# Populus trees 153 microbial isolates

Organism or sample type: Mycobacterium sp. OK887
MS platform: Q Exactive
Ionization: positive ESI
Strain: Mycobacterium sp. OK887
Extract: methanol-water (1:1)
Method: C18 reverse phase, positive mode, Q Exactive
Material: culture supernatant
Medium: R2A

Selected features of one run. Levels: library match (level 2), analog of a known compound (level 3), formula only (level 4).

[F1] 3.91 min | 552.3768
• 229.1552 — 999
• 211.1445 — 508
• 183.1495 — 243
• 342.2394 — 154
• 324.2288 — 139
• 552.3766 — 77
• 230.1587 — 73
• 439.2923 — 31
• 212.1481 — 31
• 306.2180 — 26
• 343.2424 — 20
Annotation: Ion C28H50N5O6+, likely [M+H]+ of C28H49N5O6; structure open. Class: Carboxylic acids and derivatives.
Chance of each structure for C28H49N5O6 [M+H]+: CC(C)CC(N)C(=O)N1CCCC1C(=O)NC(CC(C)C)C(=O)N1CCCC1C(=O)NC(CC(C)C)C(=O)O (0.33); CCC(C)C(N)C(=O)N1CCCC1C(=O)NC(C(=O)N1CCCC1C(=O)NC(C(=O)O)C(C)CC)C(C)CC (in silico) (0.10); not listed (0.57)
Peak assignments: 552.3766: precursor; 342.2394: C17H32N3O4+; 324.2288: C17H30N3O3+; 229.1552: C11H21N2O3+; 211.1445: C11H19N2O2+; 183.1495: C10H19N2O+

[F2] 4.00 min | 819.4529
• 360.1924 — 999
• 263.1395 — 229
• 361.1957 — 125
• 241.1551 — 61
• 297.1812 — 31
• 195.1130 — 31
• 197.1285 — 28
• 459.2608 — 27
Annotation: Not annotated.

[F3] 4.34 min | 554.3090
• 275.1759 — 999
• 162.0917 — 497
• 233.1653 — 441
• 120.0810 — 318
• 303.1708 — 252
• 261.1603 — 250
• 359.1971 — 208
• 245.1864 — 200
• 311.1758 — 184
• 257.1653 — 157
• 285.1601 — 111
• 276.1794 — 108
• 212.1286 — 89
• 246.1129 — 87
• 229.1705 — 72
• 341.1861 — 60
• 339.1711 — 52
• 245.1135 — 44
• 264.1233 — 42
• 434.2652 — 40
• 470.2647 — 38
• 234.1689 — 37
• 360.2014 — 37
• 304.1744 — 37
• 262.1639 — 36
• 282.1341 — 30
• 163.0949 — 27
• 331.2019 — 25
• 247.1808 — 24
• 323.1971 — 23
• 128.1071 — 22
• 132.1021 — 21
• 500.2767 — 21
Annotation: Ion C27H44N3O9+, likely [M+H]+ of C27H43N3O9; structure open.
Peak assignments: 359.1971: C20H27N2O4+ (C7H17NO5 lost); 303.1708: C17H23N2O3+; 285.1601: C17H21N2O2+; 275.1759: C16H23N2O2+; 264.1233: C14H18NO4+; 261.1603: C15H21N2O2+; 257.1653: C16H21N2O+; 246.1129: C14H16NO3+; 245.1864: C12H25N2O3+; 245.1135: C10H17N2O5+; 233.1653: C14H21N2O+; 229.1705: C15H21N2+; 212.1286: C11H18NO3+; 162.0917: C10H12NO+

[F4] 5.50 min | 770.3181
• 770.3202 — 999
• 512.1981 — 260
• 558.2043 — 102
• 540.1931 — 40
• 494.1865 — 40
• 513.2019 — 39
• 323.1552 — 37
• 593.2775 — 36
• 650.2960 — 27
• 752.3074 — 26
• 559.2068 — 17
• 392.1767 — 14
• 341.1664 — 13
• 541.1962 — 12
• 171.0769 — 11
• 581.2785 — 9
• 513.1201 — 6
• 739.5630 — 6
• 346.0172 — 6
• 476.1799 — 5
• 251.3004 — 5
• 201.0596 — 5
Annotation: Unknown.

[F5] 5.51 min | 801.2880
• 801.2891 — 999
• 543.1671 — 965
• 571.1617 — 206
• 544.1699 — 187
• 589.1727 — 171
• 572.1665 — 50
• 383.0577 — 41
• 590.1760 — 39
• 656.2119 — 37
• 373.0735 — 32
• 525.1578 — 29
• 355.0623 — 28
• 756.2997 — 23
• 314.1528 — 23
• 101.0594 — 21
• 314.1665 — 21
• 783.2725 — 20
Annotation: Unknown.

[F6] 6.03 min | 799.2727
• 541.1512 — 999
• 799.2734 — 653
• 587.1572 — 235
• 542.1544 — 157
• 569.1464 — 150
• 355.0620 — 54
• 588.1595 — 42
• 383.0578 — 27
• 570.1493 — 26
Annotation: Unknown.

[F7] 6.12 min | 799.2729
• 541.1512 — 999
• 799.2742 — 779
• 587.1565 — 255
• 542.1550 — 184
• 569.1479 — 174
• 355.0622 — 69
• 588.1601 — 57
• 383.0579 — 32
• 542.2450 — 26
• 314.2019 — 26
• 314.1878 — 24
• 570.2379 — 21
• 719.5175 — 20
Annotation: No confident match or formula.

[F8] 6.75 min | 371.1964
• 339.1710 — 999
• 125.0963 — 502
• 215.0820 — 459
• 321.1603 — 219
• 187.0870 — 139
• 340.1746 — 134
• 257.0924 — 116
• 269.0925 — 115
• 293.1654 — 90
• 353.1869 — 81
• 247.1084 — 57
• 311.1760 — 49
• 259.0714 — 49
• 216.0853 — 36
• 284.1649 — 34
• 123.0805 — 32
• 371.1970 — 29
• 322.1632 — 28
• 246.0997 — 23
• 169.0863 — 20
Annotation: Ion C21H27N2O4+, likely [M+H]+ of C21H26N2O4; structure open.
Peak assignments: 371.1970: precursor; 353.1869: C21H25N2O3+ (H2O lost); 339.1710: C20H23N2O3+ (CH4O lost); 321.1603: C20H21N2O2+ (CH6O2 lost); 311.1760: C19H23N2O2+ (C2H4O2 lost); 293.1654: C19H21N2O+ (C2H6O3 lost); 269.0925: C15H13N2O3+ (C6H14O lost); 259.0714: C13H11N2O4+ (C8H16 lost); 257.0924: C14H13N2O3+ (C7H14O lost); 247.1084: C13H15N2O3+ (C8H12O lost); 215.0820: C12H11N2O2+ (C9H16O2 lost); 187.0870: C11H11N2O+ (C10H16O3 lost); 125.0963: C8H13O+

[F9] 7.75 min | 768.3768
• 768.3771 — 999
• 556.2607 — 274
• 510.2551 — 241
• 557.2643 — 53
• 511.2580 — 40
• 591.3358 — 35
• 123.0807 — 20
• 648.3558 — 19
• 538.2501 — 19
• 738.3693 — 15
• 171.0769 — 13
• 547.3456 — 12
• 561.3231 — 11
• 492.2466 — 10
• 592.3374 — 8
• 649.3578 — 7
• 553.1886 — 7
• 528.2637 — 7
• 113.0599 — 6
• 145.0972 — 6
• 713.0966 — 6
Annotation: Not annotated.

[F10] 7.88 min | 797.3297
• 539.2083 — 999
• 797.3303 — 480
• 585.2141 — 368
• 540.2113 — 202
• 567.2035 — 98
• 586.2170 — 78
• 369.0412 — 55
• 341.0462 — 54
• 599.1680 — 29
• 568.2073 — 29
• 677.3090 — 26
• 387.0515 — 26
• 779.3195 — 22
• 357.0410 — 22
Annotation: Unassigned.

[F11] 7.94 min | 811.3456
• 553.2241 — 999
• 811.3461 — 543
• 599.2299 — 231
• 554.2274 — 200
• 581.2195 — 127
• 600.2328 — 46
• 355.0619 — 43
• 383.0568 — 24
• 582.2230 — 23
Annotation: No confident match or formula.

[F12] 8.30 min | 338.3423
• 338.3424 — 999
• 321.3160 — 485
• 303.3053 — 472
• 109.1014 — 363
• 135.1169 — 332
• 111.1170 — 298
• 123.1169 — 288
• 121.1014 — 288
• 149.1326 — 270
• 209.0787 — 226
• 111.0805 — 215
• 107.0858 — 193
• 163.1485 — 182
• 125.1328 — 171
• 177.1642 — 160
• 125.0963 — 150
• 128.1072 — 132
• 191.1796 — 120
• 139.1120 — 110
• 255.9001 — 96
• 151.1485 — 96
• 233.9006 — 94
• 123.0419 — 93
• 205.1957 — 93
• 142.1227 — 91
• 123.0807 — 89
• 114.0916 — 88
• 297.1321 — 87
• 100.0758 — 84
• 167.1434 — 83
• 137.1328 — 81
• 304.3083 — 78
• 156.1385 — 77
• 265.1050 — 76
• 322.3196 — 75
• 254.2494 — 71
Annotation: Level 3: C22H43NO | [M+H]+ | FA 22:1 amide or isomer. Class: fatty acid amide.
Peak assignments: 338.3424: precursor; 321.3160: C22H41O+ (NH3 lost); 303.3053: C22H39+ (H2O + NH3 lost); 177.1642: C13H21+ (C9H23NO lost); 167.1434: C11H19O+ (C11H25N lost); 163.1485: C12H19+ (C10H25NO lost); 156.1385: C9H18NO+ (C13H26 lost); 149.1326: C11H17+ (C11H27NO lost); 142.1227: C8H16NO+ (C14H28 lost); 139.1120: C9H15O+ (C13H29N lost); 137.1328: C10H17+; 135.1169: C10H15+; 128.1072: C7H14NO+; 125.0963: C8H13O+; 123.1169: C9H15+; 121.1014: C9H13+; 114.0916: C6H12NO+; 111.1170: C8H15+; 109.1014: C8H13+; 107.0858: C8H11+; 100.0758: C5H10NO+

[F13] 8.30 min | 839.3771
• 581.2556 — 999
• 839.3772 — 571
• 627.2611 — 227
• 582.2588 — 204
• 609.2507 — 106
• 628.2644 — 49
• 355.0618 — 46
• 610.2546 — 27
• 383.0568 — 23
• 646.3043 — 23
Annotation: Unknown.

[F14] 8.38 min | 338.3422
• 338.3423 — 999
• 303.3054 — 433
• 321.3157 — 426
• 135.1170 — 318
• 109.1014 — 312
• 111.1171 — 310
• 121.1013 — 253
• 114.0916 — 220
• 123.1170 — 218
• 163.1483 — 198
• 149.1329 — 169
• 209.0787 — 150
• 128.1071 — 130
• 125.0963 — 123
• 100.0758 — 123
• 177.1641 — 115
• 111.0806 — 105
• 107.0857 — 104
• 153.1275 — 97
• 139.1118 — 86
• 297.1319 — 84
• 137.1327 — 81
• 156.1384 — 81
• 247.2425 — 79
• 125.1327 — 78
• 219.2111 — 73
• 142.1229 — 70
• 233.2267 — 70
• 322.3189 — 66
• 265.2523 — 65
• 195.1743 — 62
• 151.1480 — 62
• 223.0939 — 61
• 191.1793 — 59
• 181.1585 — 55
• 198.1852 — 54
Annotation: C22H43NO, [M+H]+: FA 22:1 amide or an isomer (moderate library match). Belongs to fatty acid amide.
Peak assignments: 338.3423: precursor; 321.3157: C22H41O+ (NH3 lost); 303.3054: C22H39+ (H2O + NH3 lost); 265.2523: C18H33O+ (C4H11N lost); 198.1852: C12H24NO+ (C10H20 lost); 195.1743: C13H23O+ (C9H21N lost); 181.1585: C12H21O+ (C10H23N lost); 177.1641: C13H21+ (C9H23NO lost); 163.1483: C12H19+ (C10H25NO lost); 156.1384: C9H18NO+ (C13H26 lost); 153.1275: C10H17O+ (C12H27N lost); 151.1480: C11H19+ (C11H25NO lost); 149.1329: C11H17+ (C11H27NO lost); 142.1229: C8H16NO+ (C14H28 lost); 139.1118: C9H15O+ (C13H29N lost); 137.1327: C10H17+; 135.1170: C10H15+; 128.1071: C7H14NO+; 125.1327: C9H17+; 123.1170: C9H15+; 121.1013: C9H13+; 114.0916: C6H12NO+; 111.1171: C8H15+; 109.1014: C8H13+

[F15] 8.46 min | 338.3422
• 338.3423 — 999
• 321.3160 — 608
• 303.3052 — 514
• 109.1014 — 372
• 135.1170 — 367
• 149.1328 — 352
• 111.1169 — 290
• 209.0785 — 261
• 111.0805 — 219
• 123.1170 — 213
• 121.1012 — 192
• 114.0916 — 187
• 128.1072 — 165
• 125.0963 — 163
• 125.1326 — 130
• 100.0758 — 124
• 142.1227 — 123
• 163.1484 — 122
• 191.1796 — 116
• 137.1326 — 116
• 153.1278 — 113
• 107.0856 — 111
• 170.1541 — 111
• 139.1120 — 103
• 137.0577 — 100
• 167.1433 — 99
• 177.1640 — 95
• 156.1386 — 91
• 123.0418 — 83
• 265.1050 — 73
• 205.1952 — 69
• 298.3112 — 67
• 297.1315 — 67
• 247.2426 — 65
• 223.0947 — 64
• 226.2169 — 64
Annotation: C22H43NO, [M+H]+: FA 22:1 amide or an isomer (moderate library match). The chain is known only by its carbons and double bonds. Belongs to fatty acid amide.
Peak assignments: 338.3423: precursor; 321.3160: C22H41O+ (NH3 lost); 303.3052: C22H39+ (H2O + NH3 lost); 226.2169: C14H28NO+ (C8H16 lost); 177.1640: C13H21+ (C9H23NO lost); 170.1541: C10H20NO+ (C12H24 lost); 167.1433: C11H19O+ (C11H25N lost); 163.1484: C12H19+ (C10H25NO lost); 156.1386: C9H18NO+ (C13H26 lost); 153.1278: C10H17O+ (C12H27N lost); 149.1328: C11H17+ (C11H27NO lost); 142.1227: C8H16NO+ (C14H28 lost); 139.1120: C9H15O+ (C13H29N lost); 137.1326: C10H17+; 135.1170: C10H15+; 128.1072: C7H14NO+; 125.1326: C9H17+; 123.1170: C9H15+; 121.1012: C9H13+; 114.0916: C6H12NO+; 111.1169: C8H15+; 109.1014: C8H13+

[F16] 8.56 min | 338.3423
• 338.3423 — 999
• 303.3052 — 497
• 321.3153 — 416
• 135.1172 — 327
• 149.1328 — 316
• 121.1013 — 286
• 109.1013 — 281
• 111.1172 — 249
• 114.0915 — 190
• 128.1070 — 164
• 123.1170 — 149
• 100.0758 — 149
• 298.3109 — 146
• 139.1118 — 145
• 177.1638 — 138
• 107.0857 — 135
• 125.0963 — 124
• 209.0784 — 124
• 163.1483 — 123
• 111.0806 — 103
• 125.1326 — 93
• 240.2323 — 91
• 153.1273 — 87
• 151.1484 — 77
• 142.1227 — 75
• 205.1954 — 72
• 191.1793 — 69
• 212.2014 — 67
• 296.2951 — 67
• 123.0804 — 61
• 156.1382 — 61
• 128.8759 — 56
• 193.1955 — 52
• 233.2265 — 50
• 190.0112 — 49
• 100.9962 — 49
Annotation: [M+H]+ of C22H43NO. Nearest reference: FA 22:1 amide; the fit is partial. Belongs to fatty acid amide.
Peak assignments: 338.3423: precursor; 321.3153: C22H41O+ (NH3 lost); 303.3052: C22H39+ (H2O + NH3 lost); 212.2014: C13H26NO+ (C9H18 lost); 177.1638: C13H21+ (C9H23NO lost); 163.1483: C12H19+ (C10H25NO lost); 156.1382: C9H18NO+ (C13H26 lost); 153.1273: C10H17O+ (C12H27N lost); 149.1328: C11H17+ (C11H27NO lost); 142.1227: C8H16NO+ (C14H28 lost); 139.1118: C9H15O+ (C13H29N lost); 135.1172: C10H15+; 128.1070: C7H14NO+; 125.0963: C8H13O+; 123.1170: C9H15+; 121.1013: C9H13+; 114.0915: C6H12NO+; 111.1172: C8H15+; 109.1013: C8H13+; 107.0857: C8H11+; 100.0758: C5H10NO+

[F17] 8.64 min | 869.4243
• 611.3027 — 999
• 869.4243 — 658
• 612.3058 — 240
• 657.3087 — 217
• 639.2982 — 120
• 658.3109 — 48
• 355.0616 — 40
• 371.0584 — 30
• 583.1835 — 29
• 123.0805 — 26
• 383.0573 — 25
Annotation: No confident match or formula.

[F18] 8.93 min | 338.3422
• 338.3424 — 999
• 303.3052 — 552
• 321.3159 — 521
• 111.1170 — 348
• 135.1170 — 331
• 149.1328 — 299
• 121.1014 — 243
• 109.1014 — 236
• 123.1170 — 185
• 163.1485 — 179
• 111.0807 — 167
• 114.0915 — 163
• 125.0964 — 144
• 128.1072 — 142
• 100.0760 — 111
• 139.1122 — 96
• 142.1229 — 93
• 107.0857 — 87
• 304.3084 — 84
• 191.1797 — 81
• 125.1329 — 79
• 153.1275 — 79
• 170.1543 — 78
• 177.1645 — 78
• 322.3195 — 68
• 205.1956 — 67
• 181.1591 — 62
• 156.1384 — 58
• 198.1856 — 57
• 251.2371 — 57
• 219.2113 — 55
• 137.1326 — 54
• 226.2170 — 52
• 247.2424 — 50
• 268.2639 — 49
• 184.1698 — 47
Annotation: Ion C22H44NO+, likely [M+H]+ of C22H43NO; structure open. Class: Fatty Acyls.
Peak assignments: 338.3424: precursor; 321.3159: C22H41O+ (NH3 lost); 303.3052: C22H39+ (H2O + NH3 lost); 268.2639: C17H34NO+ (C5H10 lost); 251.2371: C17H31O+ (C5H13N lost); 226.2170: C14H28NO+ (C8H16 lost); 198.1856: C12H24NO+ (C10H20 lost); 184.1698: C11H22NO+ (C11H22 lost); 181.1591: C12H21O+ (C10H23N lost); 177.1645: C13H21+ (C9H23NO lost); 170.1543: C10H20NO+ (C12H24 lost); 163.1485: C12H19+ (C10H25NO lost); 156.1384: C9H18NO+ (C13H26 lost); 153.1275: C10H17O+ (C12H27N lost); 149.1328: C11H17+ (C11H27NO lost); 142.1229: C8H16NO+ (C14H28 lost); 139.1122: C9H15O+ (C13H29N lost); 137.1326: C10H17+; 135.1170: C10H15+; 128.1072: C7H14NO+; 125.1329: C9H17+; 125.0964: C8H13O+; 123.1170: C9H15+; 121.1014: C9H13+; 114.0915: C6H12NO+; 111.1170: C8H15+; 111.0807: C7H11O+; 109.1014: C8H13+; 107.0857: C8H11+; 100.0760: C5H10NO+

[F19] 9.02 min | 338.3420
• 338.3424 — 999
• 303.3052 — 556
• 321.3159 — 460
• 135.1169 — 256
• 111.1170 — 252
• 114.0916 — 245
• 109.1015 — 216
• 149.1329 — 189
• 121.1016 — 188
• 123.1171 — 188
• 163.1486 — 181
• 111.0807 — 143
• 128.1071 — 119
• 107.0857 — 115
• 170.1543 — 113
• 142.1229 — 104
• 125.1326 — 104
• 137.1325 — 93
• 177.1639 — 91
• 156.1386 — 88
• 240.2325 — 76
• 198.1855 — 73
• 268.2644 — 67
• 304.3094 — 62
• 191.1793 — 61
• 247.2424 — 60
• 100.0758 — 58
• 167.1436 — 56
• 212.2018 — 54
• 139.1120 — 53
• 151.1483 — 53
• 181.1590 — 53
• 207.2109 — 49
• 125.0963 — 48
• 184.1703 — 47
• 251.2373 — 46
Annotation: FA 22:1 amide, C22H43NO, [M+H]+ (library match). Class: fatty acid amide.
Peak assignments: 338.3424: precursor; 321.3159: C22H41O+ (NH3 lost); 303.3052: C22H39+ (H2O + NH3 lost); 268.2644: C17H34NO+ (C5H10 lost); 251.2373: C17H31O+ (C5H13N lost); 240.2325: C15H30NO+ (C7H14 lost); 212.2018: C13H26NO+ (C9H18 lost); 207.2109: C15H27+ (C7H17NO lost); 198.1855: C12H24NO+ (C10H20 lost); 184.1703: C11H22NO+ (C11H22 lost); 181.1590: C12H21O+ (C10H23N lost); 177.1639: C13H21+ (C9H23NO lost); 170.1543: C10H20NO+ (C12H24 lost); 167.1436: C11H19O+ (C11H25N lost); 163.1486: C12H19+ (C10H25NO lost); 156.1386: C9H18NO+ (C13H26 lost); 151.1483: C11H19+ (C11H25NO lost); 149.1329: C11H17+ (C11H27NO lost); 142.1229: C8H16NO+ (C14H28 lost); 139.1120: C9H15O+ (C13H29N lost); 137.1325: C10H17+; 135.1169: C10H15+; 128.1071: C7H14NO+; 125.1326: C9H17+; 123.1171: C9H15+; 121.1016: C9H13+; 114.0916: C6H12NO+; 111.1170: C8H15+; 109.1015: C8H13+
